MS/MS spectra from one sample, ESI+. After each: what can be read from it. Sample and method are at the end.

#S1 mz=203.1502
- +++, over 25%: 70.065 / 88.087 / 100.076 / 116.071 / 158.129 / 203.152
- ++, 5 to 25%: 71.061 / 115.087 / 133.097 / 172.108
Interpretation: No confident match or formula. Retention time: 0.3 min.

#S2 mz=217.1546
- +++, over 25%: 76.076 [C3H10NO+] / 84.081 [C5H10N+] / 143.118 [C7H15N2O+ (C3H6O2 lost)] / 217.155 [C10H21N2O3+ (precursor)]
- ++, 5 to 25%: 70.065 [C4H8N+] / 112.076 [C6H10NO+] / 114.066 / 130.086 [C6H12NO2+ (C4H9NO lost)] / 158.081 [C7H12NO3+ (C3H9N lost)] / 175.144 [C8H19N2O2+ (C2H2O lost)]
Interpretation: Composition C10H21N2O3+; not identified further. Retention time: 0.3 min.

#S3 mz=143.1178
- +++, over 25%: 84.081 [C5H10N+ (C2H5NO lost)] / 143.118 [C7H15N2O+ (precursor)]
- ++, 5 to 25%: 98.096 [C6H12N+ (CH3NO lost)]
- +, up to 5%: 68.050 / 70.065 / 74.060 / 83.022 / 96.081 [C6H10N+ (CH5NO lost)] / 98.060 / 114.091 [C6H12NO+ (CH3N lost)]
Interpretation: Composition C7H15N2O+; not identified further. Retention time: 0.3 min.

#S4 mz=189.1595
- +++, over 25%: 76.076 [C3H10NO+]
- ++, 5 to 25%: 60.081 [C3H10N+] / 72.081 [C4H10N+] / 84.081 [C5H10N+] / 100.076 [C5H10NO+ (C4H11NO lost)] / 119.030 / 126.091 [C7H12NO+ (C2H9NO lost)] / 130.086 [C6H12NO2+ (C3H9N lost)] / 147.025 / 189.160 [C9H21N2O2+ (precursor)]
Interpretation: Composition C9H21N2O2+; not identified further. Retention time: 0.3 min.
Possible structures for C9H21N2O2 [M]+ (probability): (2-amino-4-methylpentanoyl)oxy-trimethylazanium, CC(C)CC(N)C(=O)O[N+](C)(C)C (14%); not listed (86%)

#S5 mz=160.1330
- +++, over 25%: 60.081 [C3H10N+] / 101.060 [C5H9O2+ (C3H9N lost)] / 160.133 [C8H18NO2+ (precursor)]
- ++, 5 to 25%: 55.055 [C4H7+] / 83.049 [C5H7O+ (C3H11NO lost)] / 84.081 [C5H10N+ (C3H8O2 lost)] / 100.076 [C5H10NO+ (C3H8O lost)] / 114.066 / 116.047 / 142.086
Interpretation: Composition C8H18NO2+; not identified further. Retention time: 0.3 min.

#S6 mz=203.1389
- +++, over 25%: 70.065 [C4H8N+] / 100.076 [C5H10NO+] / 116.071 [C5H10NO2+ (C4H9NO lost)]
- ++, 5 to 25%: 71.061 [C3H7N2+] / 84.081 [C5H10N+] / 88.087 / 126.091 [C7H12NO+ (C2H7NO2 lost)] / 158.129 / 172.108 / 203.138 [C9H19N2O3+ (precursor)]
Interpretation: Composition C9H19N2O3+; not identified further. Retention time: 0.3 min.

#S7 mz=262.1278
- +++, over 25%: 85.028 [C4H5O2+] / 114.066 / 262.128 [C11H20NO6+ (precursor)]
- ++, 5 to 25%: 60.081 [C3H10N+] / 103.039 [C4H7O3+] / 118.086 [C5H12NO2+] / 132.065 [C5H10NO3+] / 136.076 [C8H10NO+] / 144.102 [C7H14NO2+] / 216.033
Interpretation: Lipid: CAR 4:1;O2 (C11H19NO6, [M+H]+). The places of the oxygens and of any double bond are not determined. Retention time: 0.4 min.

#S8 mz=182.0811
- +++, over 25%: 123.044 [C7H7O2+ (C2H5NO lost)] / 136.076 [C8H10NO+ (CH2O2 lost)] / 165.055 [C9H9O3+ (NH3 lost)]
- ++, 5 to 25%: 69.034 / 91.054 [C7H7+ (C2H5NO3 lost)] / 119.049 [C8H7O+ (CH5NO2 lost)] / 147.044 [C9H7O2+ (H2O + NH3 lost)] / 182.081 [C9H12NO3+ (precursor)]
- +, up to 5%: 95.049 [C6H7O+ (C3H5NO2 lost)] / 137.079
Interpretation: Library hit: Tyrosine; C9H11NO3; [M+H]+; NC(Cc1ccc(O)cc1)C(=O)O. Stereochemistry is not determined. (Organic acids and derivatives > Carboxylic acids and derivatives). Retention time: 0.4 min.

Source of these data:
Organism: Homo sapiens
Mass spectrometer: Q Exactive
Preparation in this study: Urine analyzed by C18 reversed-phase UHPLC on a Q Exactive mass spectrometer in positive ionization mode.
Material: urine
Method: C18 RP-UHPLC positive mode, Q Exactive
Clinical group: type 1 diabetes
Data set: SEED Grants - - Urine
Keywords: GNPS, Urine, SEED Grants, Metabolomics
Accession: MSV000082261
